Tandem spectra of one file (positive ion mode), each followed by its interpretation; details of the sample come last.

MsmsSpectrum(title="S1", precursor_charge="1+", precursor_mz=925.3671, peaks={75.027: 1, 82.885: 1, 115.853: 1, 183.041: 2, 185.042: 1, 201.052: (16, "C10H10NaO3+"), 203.052: (32, "C6H12NaO6+"), 219.062: (9, "C10H12NaO4+"), 363.105: (11, "C16H20NaO8+"), 381.115: (81, "C16H22NaO9+"), 387.178: 4, 405.190: 3, 449.304: 1, 567.241: (100, "C26H40NaO12+"), 925.367: (27, "precursor")})
-> Ion C42H62NaO21+, likely [M+Na]+ of C42H62O21; structure open. This ion alone may not settle the call. Estimated probability 0.90. Retention 5.4 min.

MsmsSpectrum(title="S2", precursor_charge="1+", precursor_mz=582.1818, peaks={85.029: (9, "C4H5O2+"), 97.029: (5, "C5H5O2+"), 105.019: (6, "C3H5O4+"), 105.034: (13, "C7H5O+"), 109.029: (4, "C6H5O2+"), 127.039: (12, "C6H7O3+"), 145.050: (7, "C6H9O4+"), 149.060: (16, "C9H9O2+"), 159.029: 3, 159.044: (6, "C10H7O2+"), 167.070: (8, "C9H11O3+"), 175.039: (6, "C10H7O3+"), 177.055: (100, "C10H9O3+"), 195.065: (15, "C10H11O4+"), 231.049: 4, 299.091: (14, "C17H15O5+"), 407.096: (4, "C19H19O10+"), 425.110: (4, "C19H21O11+")})
-> Ion C26H32NO14+, likely [M+NH4]+ of C26H28O14; structure open. Estimated probability 0.99. Retention 5.5 min.

MsmsSpectrum(title="S3", precursor_charge="1+", precursor_mz=795.3046, peaks={85.029: 2, 129.055: 2, 199.021: (5, "C6H8NaO6+"), 207.099: (5, "C10H16NaO3+"), 217.048: 3, 255.084: 2, 260.805: 1, 273.095: (4, "C10H18NaO7+"), 365.121: (36, "C16H22NaO8+"), 379.100: 3, 421.186: 2, 439.194: (100, "C20H32NaO9+"), 541.170: 2, 559.176: 2, 615.242: (5, "C30H40NaO12+"), 633.254: 4, 721.236: 1, 795.304: (19, "precursor")})
-> Ion C36H52NaO18+, likely [M+Na]+ of C36H52O18; structure open. Estimated probability 0.99. Retention 5.5 min.

MsmsSpectrum(title="S4", precursor_charge="1+", precursor_mz=920.4114, peaks={81.071: 1, 105.070: 1, 123.117: 2, 151.075: 4, 161.060: (100, "C10H9O2+"), 179.070: (46, "C10H11O3+"), 329.174: (38, "C20H25O4+"), 341.124: 1, 347.185: (17, "C20H27O5+"), 362.253: (5, "C18H36NO6+"), 365.196: (8, "C20H29O6+")})
-> Ion C42H66NO21+, likely [M+NH4]+ of C42H62O21; structure open. Estimated probability 0.97. Retention 5.4 min.

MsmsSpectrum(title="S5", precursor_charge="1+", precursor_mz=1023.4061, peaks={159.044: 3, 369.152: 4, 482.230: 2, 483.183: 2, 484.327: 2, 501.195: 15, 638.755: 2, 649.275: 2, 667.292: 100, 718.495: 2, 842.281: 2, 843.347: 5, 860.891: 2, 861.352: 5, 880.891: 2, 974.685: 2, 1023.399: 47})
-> No annotation. Retention 5.3 min.

MsmsSpectrum(title="S6", precursor_charge="1+", precursor_mz=481.2432, peaks={69.034: (6, "C4H5O+"), 85.029: (32, "C4H5O2+"), 97.029: (9, "C5H5O2+"), 99.044: (7, "C5H7O2+"), 105.019: (15, "C3H5O4+"), 109.029: (16, "C6H5O2+"), 127.039: (41, "C6H7O3+"), 145.049: (18, "C6H9O4+"), 145.101: (6, "C11H13+"), 147.117: (7, "C11H15+"), 159.029: (17, "C6H7O5+"), 213.163: (16, "C16H21+"), 215.179: (75, "C16H23+"), 217.195: (6, "C16H25+"), 231.050: (10, "C9H11O7+"), 231.174: (7, "C16H23O+"), 233.190: (100, "C16H25O+"), 245.190: (7, "C17H25O+")})
-> The ion is C25H37O9+. Estimated probability 0.95. Retention 5.6 min.

MsmsSpectrum(title="S7", precursor_charge="1+", precursor_mz=658.3558, peaks={70.066: (30, "C4H8N+"), 72.081: (19, "C4H10N+"), 120.081: (37, "C8H10N+"), 155.081: (100, "C7H11N2O2+"), 172.108: (37, "C7H14N3O2+"), 226.155: (46, "C11H20N3O2+"), 254.150: (90, "C12H20N3O3+"), 274.118: (30, "C14H16N3O3+"), 292.129: (25, "C14H18N3O4+"), 337.187: 25, 373.223: 22, 401.218: 23, 430.246: 18, 527.261: (26, "C26H35N6O6+"), 545.272: (20, "C26H37N6O7+"), 612.349: (20, "C31H46N7O6+"), 630.360: (34, "C31H48N7O7+"), 640.344: (32, "C32H46N7O7+")})
-> Ion C32H48N7O8+, likely [M+H]+ of C32H47N7O8; structure open. Class: Carboxylic acids and derivatives. Estimated probability 1.00. Retention 5.6 min.

MsmsSpectrum(title="S8", precursor_charge="1+", precursor_mz=454.2647, peaks={55.055: (2, "C4H7+"), 57.034: (4, "C3H5O+"), 69.071: (21, "C5H9+"), 71.050: (38, "C4H7O+"), 75.044: (3, "C3H7O2+"), 83.050: (11, "C5H7O+"), 85.029: (100, "C4H5O2+"), 97.029: (6, "C5H5O2+"), 101.060: 4, 111.044: (12, "C6H7O2+"), 111.117: (14, "C8H15+"), 127.039: (13, "C6H7O3+"), 129.055: (57, "C6H9O3+"), 145.049: (16, "C6H9O4+"), 147.065: (7, "C6H11O4+"), 163.060: (6, "C6H11O5+"), 255.086: 4, 273.098: 3})
-> Level 3: related to the [M+NH4]+ ion of 1-Octen-3-yl primeveroside, C=CC(CCCCC)OC1OC(COC2OCC(O)C(O)C2O)C(O)C(O)C1O, with +CH2 (+14.0157 Da). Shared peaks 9, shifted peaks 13. So [M+NH4]+ of C20H36O10. The link is tentative. Retention 5.3 min.

MsmsSpectrum(title="S9", precursor_charge="1+", precursor_mz=1107.4618, peaks={148.186: 1, 185.041: 1, 185.796: 1, 201.052: (9, "C10H10NaO3+"), 203.052: (15, "C6H12NaO6+"), 219.063: 4, 289.317: 1, 297.032: 1, 303.152: 1, 363.104: 9, 381.115: (100, "C16H22NaO9+"), 565.226: 61, 747.280: 2})
-> The ion is C52H76NaO24+. Class: Prenol lipids. Estimated probability 0.99. Retention 5.3 min.

MsmsSpectrum(title="S10", precursor_charge="1+", precursor_mz=433.3102, peaks={119.086: (7, "C9H11+"), 133.101: (5, "C10H13+"), 145.101: (5, "C11H13+"), 157.101: (5, "C12H13+"), 159.117: (6, "C12H15+"), 161.132: (7, "C12H17+"), 173.133: (6, "C13H17+"), 175.148: (11, "C13H19+"), 187.148: (7, "C14H19+"), 189.164: (6, "C14H21+"), 197.132: (12, "C15H17+"), 199.148: (25, "C15H19+"), 201.164: (7, "C15H21+"), 211.148: (13, "C16H19+"), 213.163: (8, "C16H21+"), 225.164: (5, "C17H21+"), 387.304: (22, "C29H39+"), 433.310: (100, "precursor")})
-> The ion is C30H41O2+. Estimated probability 0.99. Retention 5.4 min.

MsmsSpectrum(title="S11", precursor_charge="1+", precursor_mz=682.2343, peaks={69.034: 2, 97.029: (44, "C5H5O2+"), 111.044: 3, 163.039: (100, "C9H7O3+"), 167.034: (28, "C8H7O4+"), 175.075: (8, "C11H11O2+"), 185.060: (4, "C12H9O2+"), 201.053: 2, 203.071: (6, "C12H11O3+"), 213.055: (5, "C13H9O3+"), 231.065: (26, "C13H11O4+"), 249.075: 2, 259.060: (9, "C14H11O5+"), 277.071: (62, "C14H13O6+"), 295.081: (8, "C14H15O7+"), 311.073: 2, 543.132: 5, 675.321: 1})
-> Ion C31H40NO16+, likely [M+NH4]+ of C31H36O16; structure open. Estimated probability 0.96. Retention 5.5 min.

MsmsSpectrum(title="S12", precursor_charge="1+", precursor_mz=751.2421, peaks={185.042: 1, 199.036: 1, 217.047: (6, "C10H10NaO4+"), 229.032: (11, "C7H10NaO7+"), 249.110: (16, "C12H18NaO4+"), 379.100: (8, "C16H20NaO9+"), 395.131: (100, "C17H24NaO9+"), 543.183: 2, 571.178: (8, "C27H32NaO12+"), 589.189: (5, "C27H34NaO13+"), 751.241: (14, "precursor")})
-> Ion C33H44NaO18+, likely [M+Na]+ of C33H44O18; structure open. Class: Prenol lipids. Estimated probability 0.99. Retention 5.6 min.
Ranked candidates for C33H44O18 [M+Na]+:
- C=CC1C(OC2OC(CO)C(O)C(O)C2O)OC=C2C(=O)OC(OCC3OC(Oc4c(OC)cc(C=CCO)cc4OC)C(O)C(O)C3O)CC21 (in silico) (0.10)
- COC(=O)C1=COC(OC2OC(CO)C(O)C(O)C2O)C2C1CC(OC(=O)C=Cc1ccc(OC3OC(CO)C(O)C(O)C3O)c(OC)c1)C2C (0.08)
- C=CC1C(OC2OC(CO)C(O)C(O)C2O)OC=C2C(=O)OC(OCC3OC(OC4OC=C(C(=O)OC)C5C=CC(C)C45)C(O)C(O)C3O)CC21 (in silico) (0.03)
- none of these (0.79)

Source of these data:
Species: Rotheca myricoides
Instrument: Orbitrap Fusion
Setting: botanical garden, adult live plants
Material: leaf
Title: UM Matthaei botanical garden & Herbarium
Keywords: Plant peptides
